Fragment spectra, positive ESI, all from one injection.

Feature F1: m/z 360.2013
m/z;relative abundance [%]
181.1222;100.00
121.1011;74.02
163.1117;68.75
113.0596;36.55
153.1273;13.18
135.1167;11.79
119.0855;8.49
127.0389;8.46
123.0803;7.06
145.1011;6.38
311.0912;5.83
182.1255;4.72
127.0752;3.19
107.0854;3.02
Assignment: C17H30NO7+; most likely C17H26O7 as [M+NH4]+. No structure assigned. RT = 4.3 min.
Fragment ions: 181.1222: C11H17O2+ (C6H13NO5 lost) | 163.1117: C11H15O+ (C6H15NO6 lost) | 153.1273: C10H17O+ | 145.1011: C11H13+ | 135.1167: C10H15+ | 127.0389: C6H7O3+ | 123.0803: C8H11O+ | 121.1011: C9H13+ | 119.0855: C9H11+ | 113.0596: C6H9O2+

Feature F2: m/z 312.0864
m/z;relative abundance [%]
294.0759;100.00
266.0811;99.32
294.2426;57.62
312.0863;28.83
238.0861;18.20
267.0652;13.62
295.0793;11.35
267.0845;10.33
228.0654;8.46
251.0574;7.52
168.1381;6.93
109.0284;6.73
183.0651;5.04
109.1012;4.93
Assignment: Ion formula C17H14NO5+; adduct and structure open. RT = 4.4 min.
Fragment ions: 312.0863: precursor | 294.0759: C17H12NO4+ (H2O lost) | 267.0652: C16H11O4+ (CH3NO lost) | 266.0811: C16H12NO3+ (CH2O2 lost) | 238.0861: C15H12NO2+ (C2H2O3 lost) | 228.0654: C13H10NO3+ (C4H4O2 lost) | 109.0284: C6H5O2+

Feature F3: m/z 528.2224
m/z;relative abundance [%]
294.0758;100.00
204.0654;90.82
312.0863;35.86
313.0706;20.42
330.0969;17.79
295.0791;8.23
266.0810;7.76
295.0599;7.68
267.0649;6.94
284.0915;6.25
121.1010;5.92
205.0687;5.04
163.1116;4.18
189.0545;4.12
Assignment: C28H34NO9+; most likely C28H33NO9 as [M+H]+. No structure assigned. Class: Naphthalenes. RT = 4.4 min.
Fragment ions: 330.0969: C17H16NO6+ (C11H18O3 lost) | 313.0706: C17H13O6+ | 312.0863: C17H14NO5+ | 295.0599: C17H11O5+ | 294.0758: C17H12NO4+ | 284.0915: C16H14NO4+ | 267.0649: C16H11O4+ | 266.0810: C16H12NO3+ | 204.0654: C11H10NO3+ | 189.0545: C11H9O3+ | 163.1116: C11H15O+ | 121.1010: C9H13+

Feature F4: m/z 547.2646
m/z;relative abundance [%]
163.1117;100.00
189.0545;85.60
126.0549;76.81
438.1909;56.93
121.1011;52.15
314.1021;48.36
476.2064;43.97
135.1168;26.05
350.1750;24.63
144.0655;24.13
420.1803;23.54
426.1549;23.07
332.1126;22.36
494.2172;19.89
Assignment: C28H39N2O9+; most likely C28H35NO9 as [M+NH4]+. No structure assigned. RT = 4.4 min.
Fragment ions: 494.2172: C28H32NO7+ (2 H2O + NH3 lost) | 476.2064: C28H30NO6+ (H9NO3 lost) | 438.1909: C25H28NO6+ (C3H11NO3 lost) | 420.1803: C25H26NO5+ (C3H13NO4 lost) | 350.1750: C22H24NO3+ (C6H15NO6 lost) | 332.1126: C17H18NO6+ | 314.1021: C17H16NO5+ | 189.0545: C11H9O3+ | 163.1117: C11H15O+ | 144.0655: C6H10NO3+ | 135.1168: C10H15+ | 126.0549: C6H8NO2+ | 121.1011: C9H13+

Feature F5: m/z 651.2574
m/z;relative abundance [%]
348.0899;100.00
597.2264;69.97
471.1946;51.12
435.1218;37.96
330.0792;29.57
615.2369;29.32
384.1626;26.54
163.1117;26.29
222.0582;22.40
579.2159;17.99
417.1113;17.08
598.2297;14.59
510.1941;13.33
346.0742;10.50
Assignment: Ion formula C31H43N2O11S+; adduct and structure open. This ion alone may not settle the call. RT = 4.4 min.
Fragment ions: 615.2369: C31H39N2O9S+ (2 H2O lost) | 597.2264: C31H37N2O8S+ (3 H2O lost) | 579.2159: C31H35N2O7S+ (H8O4 lost) | 510.1941: C28H32NO6S+ (C3H11NO5 lost) | 471.1946: C25H31N2O5S+ (C6H12O6 lost) | 435.1218: C20H23N2O7S+ | 417.1113: C20H21N2O6S+ | 384.1626: C22H26NO3S+ | 348.0899: C17H18NO5S+ | 346.0742: C17H16NO5S+ | 330.0792: C17H16NO4S+ | 222.0582: C11H12NO2S+ | 163.1117: C11H15O+

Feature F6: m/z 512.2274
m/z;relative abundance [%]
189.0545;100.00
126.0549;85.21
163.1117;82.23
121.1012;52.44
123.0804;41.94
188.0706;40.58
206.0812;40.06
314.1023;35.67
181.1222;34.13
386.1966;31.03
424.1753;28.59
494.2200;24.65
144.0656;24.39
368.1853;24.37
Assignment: Ion formula C28H34NO8+; adduct and structure open. RT = 4.4 min.
Fragment ions: 424.1753: C24H26NO6+ (C4H8O2 lost) | 386.1966: C22H28NO5+ (C6H6O3 lost) | 368.1853: C22H26NO4+ (C6H8O4 lost) | 314.1023: C17H16NO5+ (C11H18O3 lost) | 206.0812: C11H12NO3+ | 189.0545: C11H9O3+ | 188.0706: C11H10NO2+ | 181.1222: C11H17O2+ | 163.1117: C11H15O+ | 144.0656: C6H10NO3+ | 126.0549: C6H8NO2+ | 123.0804: C8H11O+ | 121.1012: C9H13+

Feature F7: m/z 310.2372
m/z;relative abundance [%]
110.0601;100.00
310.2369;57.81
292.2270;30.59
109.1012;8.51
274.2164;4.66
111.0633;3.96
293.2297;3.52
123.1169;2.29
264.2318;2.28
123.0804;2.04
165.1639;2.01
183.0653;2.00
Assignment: Ion formula C18H32NO3+; adduct and structure open. RT = 4.5 min.
Fragment ions: 310.2369: precursor | 292.2270: C18H30NO2+ (H2O lost) | 274.2164: C18H28NO+ (2 H2O lost) | 110.0601: C6H8NO+ | 109.1012: C8H13+

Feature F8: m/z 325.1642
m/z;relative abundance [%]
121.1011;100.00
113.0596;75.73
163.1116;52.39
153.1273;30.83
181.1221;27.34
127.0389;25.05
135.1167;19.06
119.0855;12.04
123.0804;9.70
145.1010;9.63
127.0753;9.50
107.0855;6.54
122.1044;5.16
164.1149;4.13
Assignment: Ion formula C17H25O6+; adduct and structure open. RT = 4.3 min.
Fragment ions: 181.1221: C11H17O2+ (C6H8O4 lost) | 163.1116: C11H15O+ (C6H10O5 lost) | 153.1273: C10H17O+ (C7H8O5 lost) | 145.1010: C11H13+ (C6H12O6 lost) | 135.1167: C10H15+ (C7H10O6 lost) | 127.0753: C7H11O2+ (C10H14O4 lost) | 127.0389: C6H7O3+ (C11H18O3 lost) | 123.0804: C8H11O+ | 121.1011: C9H13+ | 119.0855: C9H11+ | 113.0596: C6H9O2+ | 107.0855: C8H11+

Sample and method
Sample origin: Streptomyces sp.
Mass spectrometer: Q Exactive
Time: 14 days
Method: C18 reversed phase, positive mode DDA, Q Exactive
Medium: ISP-2 agar
Material: culture extract
Extract: methanol
Data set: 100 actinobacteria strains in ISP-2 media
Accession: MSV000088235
